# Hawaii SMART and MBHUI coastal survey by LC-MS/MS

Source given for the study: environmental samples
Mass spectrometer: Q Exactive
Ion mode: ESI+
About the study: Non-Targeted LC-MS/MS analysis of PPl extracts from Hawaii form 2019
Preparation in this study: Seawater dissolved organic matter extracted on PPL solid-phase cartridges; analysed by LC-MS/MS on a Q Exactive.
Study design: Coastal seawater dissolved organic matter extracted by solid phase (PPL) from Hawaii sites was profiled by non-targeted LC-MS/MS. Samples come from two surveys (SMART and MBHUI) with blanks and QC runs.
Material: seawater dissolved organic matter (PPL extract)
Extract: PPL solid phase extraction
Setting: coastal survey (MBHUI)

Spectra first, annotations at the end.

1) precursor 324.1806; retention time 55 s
minor (up to 20%)	307.1288,306.1746,306.1365,306.0996,278.1000,264.1599 [C15H22NO3+],264.1240 [C14H18NO4+],245.0813,206.1180 [C12H16NO2+],174.0911 [C11H12NO+],160.0969 [C7H14NO3+],146.0814 [C6H12NO3+],138.1274 [C9H16N+],110.0602 [C6H8NO+],98.0606 [C5H8NO+],87.0449 [C4H7O2+],84.0450 [C4H6NO+]
major (over 20%)	324.1808 [C17H26NO5+ (precursor)]
2) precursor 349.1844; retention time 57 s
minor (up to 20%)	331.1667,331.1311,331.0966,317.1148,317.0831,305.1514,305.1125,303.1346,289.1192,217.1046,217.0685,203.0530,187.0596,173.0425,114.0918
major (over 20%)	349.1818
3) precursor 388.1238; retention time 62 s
minor (up to 20%)	371.0919,353.1233,353.0859,335.1123,335.0753,325.0915,317.1018,307.1176,307.0809,289.1066,177.1123 [C8H17O4+],159.0660 [C7H11O4+],127.0393 [C6H7O3+],87.0446 [C4H7O2+],85.0291 [C4H5O2+]
major (over 20%)	371.2276,133.0861 [C6H13O3+],89.0603 [C4H9O2+]
4) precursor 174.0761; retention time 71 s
minor (up to 20%)	174.0763 [C7H12NO4+ (precursor)],146.0599,142.0500 [C6H8NO3+],126.0551 [C6H8NO2+],112.0760,110.0602 [C6H8NO+],100.0397 [C4H6NO2+],98.0605 [C5H8NO+],97.0290 [C5H5O2+],96.0449 [C5H6NO+],88.0762 [C4H10NO+],84.0450 [C4H6NO+],83.0496
major (over 20%)	156.0655 [C7H10NO3+],132.0656 [C5H10NO3+],128.0707 [C6H10NO2+],114.0553 [C5H8NO2+],86.0606 [C4H8NO+]
5) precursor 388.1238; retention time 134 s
major (over 20%)	371.2280,371.0921,353.1242,353.0870 [C16H17O9+],335.1131,335.0757,325.0920 [C15H17O8+],317.1024,307.1182,307.0817 [C15H15O7+],289.1077,289.0706,279.0872 [C14H15O6+],261.1127 [C15H17O4+],261.0753,217.0867 [C13H13O3+],133.0862 [C6H13O3+],89.0602 [C4H9O2+]

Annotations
1 (324.1806): Composition C17H26NO5+; not identified further.
2 (349.1844): Unassigned.
3 (388.1238): Ion C16H22NO10+, likely [M+NH4]+ of C16H18O10; structure open.
4 (174.0761): Ion C7H12NO4+, likely [M+H]+ of C7H11NO4; structure open.
5 (388.1238): Ion C16H22NO10+, likely [M+NH4]+ of C16H18O10; structure open.
